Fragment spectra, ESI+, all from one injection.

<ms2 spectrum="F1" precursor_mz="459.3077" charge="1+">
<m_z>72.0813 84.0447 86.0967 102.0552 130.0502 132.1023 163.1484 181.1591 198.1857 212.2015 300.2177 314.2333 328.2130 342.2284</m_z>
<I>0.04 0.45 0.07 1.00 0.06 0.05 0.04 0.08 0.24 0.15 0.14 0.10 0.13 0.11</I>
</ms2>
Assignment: Ion C23H43N2O7+, likely [M+H]+ of C23H42N2O7; structure open. Likely class: Carboxylic acids and derivatives. Retention 8.7 min.

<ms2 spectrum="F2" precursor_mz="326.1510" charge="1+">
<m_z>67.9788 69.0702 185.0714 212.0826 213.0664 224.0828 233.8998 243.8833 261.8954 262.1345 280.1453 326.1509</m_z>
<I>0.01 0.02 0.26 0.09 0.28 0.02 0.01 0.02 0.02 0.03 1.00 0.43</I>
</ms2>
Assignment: Ion C18H20N3O3+, likely [M+H]+ of C18H19N3O3; structure open. Retention 8.9 min.
Candidates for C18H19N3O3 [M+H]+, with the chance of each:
  CCC(C)C(NC(=O)c1cc2c(cn1)[nH]c1ccccc12)C(=O)O: 0.05
  CC(C)CC(NC(=O)c1nccc2c1[nH]c1ccccc12)C(=O)O (in silico): 0.04
  CC(C)CC(NC(=O)c1cc2c(cn1)[nH]c1ccccc12)C(=O)O: 0.03
  something else: 0.88

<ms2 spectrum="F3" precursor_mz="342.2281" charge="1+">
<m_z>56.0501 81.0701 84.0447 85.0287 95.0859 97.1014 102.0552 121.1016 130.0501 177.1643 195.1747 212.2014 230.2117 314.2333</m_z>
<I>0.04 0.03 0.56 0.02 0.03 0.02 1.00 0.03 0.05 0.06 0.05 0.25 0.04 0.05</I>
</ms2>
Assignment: The ion is C18H32NO5+. Retention 9.2 min.

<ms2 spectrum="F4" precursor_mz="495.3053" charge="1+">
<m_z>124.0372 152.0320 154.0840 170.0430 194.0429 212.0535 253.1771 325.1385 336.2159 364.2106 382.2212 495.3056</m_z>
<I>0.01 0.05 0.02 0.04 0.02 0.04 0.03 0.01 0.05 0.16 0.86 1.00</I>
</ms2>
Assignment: Ion C24H44N2NaO7+, likely [M+Na]+ of C24H44N2O7; structure open. Likely class: Carboxylic acids and derivatives. This ion alone may not settle the call. Retention 9.2 min.

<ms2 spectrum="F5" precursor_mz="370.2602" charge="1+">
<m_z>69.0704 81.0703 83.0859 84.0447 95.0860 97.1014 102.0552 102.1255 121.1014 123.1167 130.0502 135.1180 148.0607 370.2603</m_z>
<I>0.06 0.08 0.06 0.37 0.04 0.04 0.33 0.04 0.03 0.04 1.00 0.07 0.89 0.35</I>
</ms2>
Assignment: Assigned ions: 148.0607 C5H10NO4+, 130.0502 C5H8NO3+, 102.0552 C4H8NO2+, 84.0447 C4H6NO+. The ion is C20H36NO5+. Likely class: Carboxylic acids and derivatives. Retention 9.3 min.

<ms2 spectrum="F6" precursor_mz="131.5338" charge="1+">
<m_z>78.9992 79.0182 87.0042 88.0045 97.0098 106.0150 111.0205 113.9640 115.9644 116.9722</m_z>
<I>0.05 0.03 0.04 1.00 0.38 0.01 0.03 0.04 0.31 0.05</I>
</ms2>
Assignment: Unknown. Retention 9.3 min.

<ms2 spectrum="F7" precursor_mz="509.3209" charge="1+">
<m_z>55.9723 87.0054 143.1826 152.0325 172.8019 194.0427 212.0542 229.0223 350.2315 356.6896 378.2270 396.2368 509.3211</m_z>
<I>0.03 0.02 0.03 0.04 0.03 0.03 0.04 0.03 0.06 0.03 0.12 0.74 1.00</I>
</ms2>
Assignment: Peaks explained: 396.2368 C19H35NNaO6+, 378.2270 C19H33NNaO5+, 350.2315 C18H33NNaO4+, 212.0542 C7H11NNaO5+, 194.0427 C7H9NNaO4+, 152.0325 C5H7NNaO3+. Ion C25H46N2NaO7+, likely [M+Na]+ of C25H46N2O7; structure open. Likely class: Carboxylic acids and derivatives. Retention 9.7 min.
Candidates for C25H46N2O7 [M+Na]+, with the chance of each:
  Gageotetrin A, CCC(C)CCCCCCCC(O)CC(=O)NC(CCC(=O)O)C(=O)NC(CC(C)C)C(=O)O: 0.14
  CCCCCCCCCCCC(O)CC(=O)NC(CCC(=O)O)C(=O)NC(C(=O)O)C(C)CC (in silico): 0.09
  CCCCCCCCCCCC(O)CC(=O)NC(CCC(=O)O)C(=O)NC(CC(C)C)C(=O)O (in silico): 0.05
  something else: 0.72

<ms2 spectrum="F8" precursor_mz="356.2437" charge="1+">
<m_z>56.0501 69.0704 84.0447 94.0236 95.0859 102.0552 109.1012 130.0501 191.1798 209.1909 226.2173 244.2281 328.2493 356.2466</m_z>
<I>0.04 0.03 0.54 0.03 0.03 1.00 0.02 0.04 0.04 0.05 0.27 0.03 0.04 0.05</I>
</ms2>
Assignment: Fragment formulas: 328.2493 C18H34NO4+, 226.2173 C14H28NO+, 209.1909 C14H25O+, 191.1798 C14H23+, 102.0552 C4H8NO2+, 84.0447 C4H6NO+. The ion is C19H34NO5+. Likely class: Carboxylic acids and derivatives. Retention 9.7 min.

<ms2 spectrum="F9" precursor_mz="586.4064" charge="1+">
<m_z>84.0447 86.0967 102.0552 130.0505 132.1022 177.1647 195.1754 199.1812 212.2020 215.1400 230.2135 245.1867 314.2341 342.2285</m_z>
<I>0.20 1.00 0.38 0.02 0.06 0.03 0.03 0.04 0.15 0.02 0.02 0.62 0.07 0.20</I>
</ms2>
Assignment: Main product ions: 245.1867 C12H25N2O3+, 86.0967 C5H12N+. Ion C30H56N3O8+, likely [M+H]+ of C30H55N3O8; structure open. Retention 9.9 min.

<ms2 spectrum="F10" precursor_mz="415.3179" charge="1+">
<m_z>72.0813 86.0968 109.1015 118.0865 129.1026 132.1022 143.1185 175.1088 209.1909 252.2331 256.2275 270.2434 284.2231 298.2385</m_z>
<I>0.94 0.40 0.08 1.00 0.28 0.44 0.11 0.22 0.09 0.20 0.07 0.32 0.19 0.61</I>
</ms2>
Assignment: Ion C22H43N2O5+, likely [M+H]+ of C22H42N2O5; structure open. Retention 10.0 min.
Candidates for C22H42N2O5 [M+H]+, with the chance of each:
  CCCCCCCCCCCC(O)CC(=O)NC(C)C(=O)NC(C(=O)O)C(C)C (in silico): 0.18
  something else: 0.82

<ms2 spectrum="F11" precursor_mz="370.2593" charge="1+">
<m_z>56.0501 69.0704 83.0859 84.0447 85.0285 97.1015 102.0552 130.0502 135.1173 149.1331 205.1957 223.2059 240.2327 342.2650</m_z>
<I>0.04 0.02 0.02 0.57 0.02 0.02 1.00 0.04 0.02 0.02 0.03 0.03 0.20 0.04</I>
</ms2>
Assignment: The ion is C20H36NO5+. Retention 10.1 min.

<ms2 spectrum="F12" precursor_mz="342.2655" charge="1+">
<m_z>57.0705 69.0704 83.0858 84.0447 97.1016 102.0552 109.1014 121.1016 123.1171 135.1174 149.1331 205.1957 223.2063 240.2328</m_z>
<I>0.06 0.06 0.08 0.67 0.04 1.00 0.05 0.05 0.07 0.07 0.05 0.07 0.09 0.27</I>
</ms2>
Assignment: Assigned ions: 223.2063 C15H27O+, 102.0552 C4H8NO2+, 84.0447 C4H6NO+. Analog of 3-hydroxy-C12 homoserine lactone (CCCCCCCCCC(O)CC(=O)NC1CCOC1=O); mass difference +42.0470, +C3H6. 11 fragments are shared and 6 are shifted. Ion C19H36NO4+, neutral C19H35NO4. The scaffold is a hypothesis. Retention 10.1 min.

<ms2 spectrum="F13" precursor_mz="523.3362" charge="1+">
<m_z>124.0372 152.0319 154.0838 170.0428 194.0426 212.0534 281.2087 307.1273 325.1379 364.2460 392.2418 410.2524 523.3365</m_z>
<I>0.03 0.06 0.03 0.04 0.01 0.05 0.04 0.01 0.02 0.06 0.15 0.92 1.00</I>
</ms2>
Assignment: Ion C26H48N2NaO7+, likely [M+Na]+ of C26H48N2O7; structure open. Likely class: Carboxylic acids and derivatives. Retention 10.1 min.

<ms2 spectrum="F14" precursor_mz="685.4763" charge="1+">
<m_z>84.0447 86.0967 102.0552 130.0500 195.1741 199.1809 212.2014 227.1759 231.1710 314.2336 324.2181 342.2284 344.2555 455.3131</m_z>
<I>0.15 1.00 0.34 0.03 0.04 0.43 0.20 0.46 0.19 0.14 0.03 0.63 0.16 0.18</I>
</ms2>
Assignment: Fragment formulas: 342.2284 C18H32NO5+, 227.1759 C12H23N2O2+, 199.1809 C11H23N2O+, 86.0967 C5H12N+. Ion C35H65N4O9+, likely [M+H]+ of C35H64N4O9; structure open. Retention 10.2 min.

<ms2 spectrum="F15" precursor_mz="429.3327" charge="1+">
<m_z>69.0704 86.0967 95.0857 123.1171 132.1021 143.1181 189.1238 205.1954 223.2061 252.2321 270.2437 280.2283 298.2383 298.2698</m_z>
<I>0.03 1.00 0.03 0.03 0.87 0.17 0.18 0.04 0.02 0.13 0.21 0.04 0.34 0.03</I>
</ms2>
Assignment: Ion C23H45N2O5+, likely [M+H]+ of C23H44N2O5; structure open. Retention 10.2 min.

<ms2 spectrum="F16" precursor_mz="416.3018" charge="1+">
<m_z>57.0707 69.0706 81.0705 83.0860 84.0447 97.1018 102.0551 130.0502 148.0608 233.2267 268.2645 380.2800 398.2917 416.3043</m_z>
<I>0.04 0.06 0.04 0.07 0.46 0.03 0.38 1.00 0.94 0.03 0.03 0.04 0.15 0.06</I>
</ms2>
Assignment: Ion C22H42NO6+, likely [M+H]+ of C22H41NO6; structure open. Likely class: Carboxylic acids and derivatives. Retention 10.2 min.
Candidates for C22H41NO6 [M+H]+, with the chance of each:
  CCCCCCCCCCCCCCC(O)CC(=O)NC(CCC(=O)O)C(=O)O (in silico): 0.19
  something else: 0.81

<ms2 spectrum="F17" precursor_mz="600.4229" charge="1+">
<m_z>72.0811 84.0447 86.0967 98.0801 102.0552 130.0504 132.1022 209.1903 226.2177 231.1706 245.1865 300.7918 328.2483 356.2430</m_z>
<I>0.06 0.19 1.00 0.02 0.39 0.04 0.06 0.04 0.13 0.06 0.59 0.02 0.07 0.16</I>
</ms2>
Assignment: Ion C31H58N3O8+, likely [M+H]+ of C31H57N3O8; structure open. Retention 10.3 min.

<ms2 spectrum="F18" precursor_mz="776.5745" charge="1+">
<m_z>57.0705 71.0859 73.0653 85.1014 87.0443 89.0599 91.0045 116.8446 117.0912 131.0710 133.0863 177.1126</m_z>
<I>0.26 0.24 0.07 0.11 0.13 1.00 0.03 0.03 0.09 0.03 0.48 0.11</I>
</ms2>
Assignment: Ion C38H82NO14+, likely [M+NH4]+ of C38H78O14; structure open. Likely class: Organooxygen compounds. Retention 10.5 min.
Candidates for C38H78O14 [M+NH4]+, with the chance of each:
  CCCCCCCCCCCCOCCOCCOCCOCCOCCOCCOCCOCCOCCOCCOCCOCCOCCO: 0.47
  something else: 0.53

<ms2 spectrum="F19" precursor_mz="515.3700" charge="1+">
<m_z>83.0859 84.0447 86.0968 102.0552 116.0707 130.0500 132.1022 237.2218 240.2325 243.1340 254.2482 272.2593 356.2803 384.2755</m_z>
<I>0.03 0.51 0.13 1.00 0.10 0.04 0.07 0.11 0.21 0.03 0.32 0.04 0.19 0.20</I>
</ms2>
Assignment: Main product ions: 102.0552 C4H8NO2+, 84.0447 C4H6NO+. Ion C27H51N2O7+, likely [M+H]+ of C27H50N2O7; structure open. Likely class: Carboxylic acids and derivatives. Retention 10.5 min.
Candidates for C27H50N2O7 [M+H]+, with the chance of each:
  CCCCCCCCCCCCCC(O)CC(=O)NC(CCC(=O)O)C(=O)NC(CC(C)C)C(=O)O (in silico): 0.06
  CCCCCCCCCCCCCC(O)CC(=O)NC(CCC(=O)O)C(=O)NC(C(=O)O)C(C)CC (in silico): 0.05
  something else: 0.89

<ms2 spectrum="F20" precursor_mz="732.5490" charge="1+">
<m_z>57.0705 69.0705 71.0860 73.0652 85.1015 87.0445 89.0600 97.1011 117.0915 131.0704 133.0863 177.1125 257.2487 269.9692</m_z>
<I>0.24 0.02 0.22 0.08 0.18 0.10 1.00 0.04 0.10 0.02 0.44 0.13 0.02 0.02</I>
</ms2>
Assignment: Peaks explained: 133.0863 C6H13O3+, 89.0600 C4H9O2+. Ion C36H78NO13+, likely [M+NH4]+ of C36H74O13; structure open. Retention 10.5 min.
Candidates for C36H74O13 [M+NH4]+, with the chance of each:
  CCCCCCCCCCCCOCCOCCOCCOCCOCCOCCOCCOCCOCCOCCOCCOCCO: 0.46
  something else: 0.54

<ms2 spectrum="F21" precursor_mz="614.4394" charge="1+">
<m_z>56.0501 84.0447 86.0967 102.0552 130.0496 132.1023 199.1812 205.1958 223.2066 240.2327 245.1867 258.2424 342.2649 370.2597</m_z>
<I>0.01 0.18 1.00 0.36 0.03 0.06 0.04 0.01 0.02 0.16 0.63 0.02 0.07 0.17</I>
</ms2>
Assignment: Ion C32H60N3O8+, likely [M+H]+ of C32H59N3O8; structure open. Retention 10.5 min.

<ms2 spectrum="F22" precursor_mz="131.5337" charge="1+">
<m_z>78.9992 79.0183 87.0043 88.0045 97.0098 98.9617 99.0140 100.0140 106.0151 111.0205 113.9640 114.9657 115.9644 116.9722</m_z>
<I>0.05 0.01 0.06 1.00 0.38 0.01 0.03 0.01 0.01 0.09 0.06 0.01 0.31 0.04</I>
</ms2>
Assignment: No annotation. Retention 10.6 min.

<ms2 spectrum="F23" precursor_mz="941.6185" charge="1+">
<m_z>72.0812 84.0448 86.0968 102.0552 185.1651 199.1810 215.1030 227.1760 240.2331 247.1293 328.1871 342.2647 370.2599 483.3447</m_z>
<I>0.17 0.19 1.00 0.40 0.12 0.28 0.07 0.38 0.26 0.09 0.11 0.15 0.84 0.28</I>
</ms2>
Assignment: Assigned ions: 240.2331 C15H30NO+, 227.1760 C12H23N2O2+, 199.1810 C11H23N2O+, 102.0552 C4H8NO2+, 86.0968 C5H12N+, 84.0448 C4H6NO+. Ion C47H85N6O13+, likely [M+H]+ of C47H84N6O13; structure open. Retention 10.6 min.

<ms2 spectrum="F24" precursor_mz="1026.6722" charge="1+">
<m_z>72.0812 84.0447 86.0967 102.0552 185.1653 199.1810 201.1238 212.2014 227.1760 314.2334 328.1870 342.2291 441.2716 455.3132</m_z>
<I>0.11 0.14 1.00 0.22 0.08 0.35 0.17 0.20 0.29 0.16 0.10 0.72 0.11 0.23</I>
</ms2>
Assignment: Fragments: 227.1760 C12H23N2O2+, 199.1810 C11H23N2O+, 86.0967 C5H12N+. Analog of Surfactin A (CC(C)CCCCCCCC1CC(=O)NC(CCC(=O)O)C(=O)NC(CC(C)C)C(=O)NC(CC(C)C)C(=O)NC(C(C)C)C(=O)NC(CC(=O)O)C(=O)NC(CC(C)C)C(=O)NC(CC(C)C)C(=O)O1); mass difference +18.0106, +H2O. 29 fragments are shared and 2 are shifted. That gives C51H92N7O14+. Treat the relationship as a lead only. Retention 10.6 min.

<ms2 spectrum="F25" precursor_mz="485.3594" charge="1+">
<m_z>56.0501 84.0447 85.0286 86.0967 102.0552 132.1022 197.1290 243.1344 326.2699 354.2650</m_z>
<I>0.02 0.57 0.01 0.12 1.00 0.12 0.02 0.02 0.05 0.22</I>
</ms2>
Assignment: Ion C26H49N2O6+, likely [M+H]+ of C26H48N2O6; structure open. Likely class: Carboxylic acids and derivatives. Retention 10.6 min.

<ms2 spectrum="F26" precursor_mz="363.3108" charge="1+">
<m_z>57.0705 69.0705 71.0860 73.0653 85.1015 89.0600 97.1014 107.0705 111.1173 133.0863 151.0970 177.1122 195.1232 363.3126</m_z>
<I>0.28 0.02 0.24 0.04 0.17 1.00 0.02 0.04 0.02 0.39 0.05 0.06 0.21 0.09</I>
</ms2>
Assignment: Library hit: 3,6,9,12-Tetraoxatetracosan-1-ol; C20H42O5; [M+H]+; CCCCCCCCCCCCOCCOCCOCCOCCO. Branching and double-bond position are not determined by this spectrum. Retention 10.6 min.

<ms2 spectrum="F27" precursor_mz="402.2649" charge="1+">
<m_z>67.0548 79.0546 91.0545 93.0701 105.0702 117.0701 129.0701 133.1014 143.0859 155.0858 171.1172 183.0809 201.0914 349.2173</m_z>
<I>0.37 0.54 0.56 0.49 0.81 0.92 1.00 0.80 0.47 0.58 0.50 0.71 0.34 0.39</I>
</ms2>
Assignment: Peaks explained: 129.0701 C10H9+, 117.0701 C9H9+, 105.0702 C8H9+. The ion is C24H36NO4+. Retention 10.6 min.

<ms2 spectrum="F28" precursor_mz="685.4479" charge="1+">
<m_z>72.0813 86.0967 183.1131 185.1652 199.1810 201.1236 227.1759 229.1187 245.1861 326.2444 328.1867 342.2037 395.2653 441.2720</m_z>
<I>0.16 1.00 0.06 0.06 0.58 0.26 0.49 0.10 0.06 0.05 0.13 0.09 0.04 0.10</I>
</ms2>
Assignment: Ion C33H61N6O9+, likely [M+H]+ of C33H60N6O9; structure open. Likely class: Carboxylic acids and derivatives. Retention 10.7 min.

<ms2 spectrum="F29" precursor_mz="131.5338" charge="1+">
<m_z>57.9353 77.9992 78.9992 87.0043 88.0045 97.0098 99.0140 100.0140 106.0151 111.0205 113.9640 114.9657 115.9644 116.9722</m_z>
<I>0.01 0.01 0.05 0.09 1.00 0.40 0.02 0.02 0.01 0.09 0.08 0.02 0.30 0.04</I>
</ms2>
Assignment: No annotation. Retention 10.7 min.

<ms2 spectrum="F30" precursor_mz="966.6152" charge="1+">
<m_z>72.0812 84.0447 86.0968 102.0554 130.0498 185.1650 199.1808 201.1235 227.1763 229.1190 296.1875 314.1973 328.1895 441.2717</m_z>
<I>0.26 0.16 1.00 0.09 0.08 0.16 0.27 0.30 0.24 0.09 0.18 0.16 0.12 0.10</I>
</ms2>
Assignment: Ion C48H84N7O13+, likely [M+H]+ of C48H83N7O13; structure open. Likely class: Peptidomimetics. Retention 10.8 min.

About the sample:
Source given for the study: AH 48
MS platform: Q Exactive
Study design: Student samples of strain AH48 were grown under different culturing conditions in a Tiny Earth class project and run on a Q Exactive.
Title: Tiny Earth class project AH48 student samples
Tags: Tiny Earth, AH 48, student experiment
Repository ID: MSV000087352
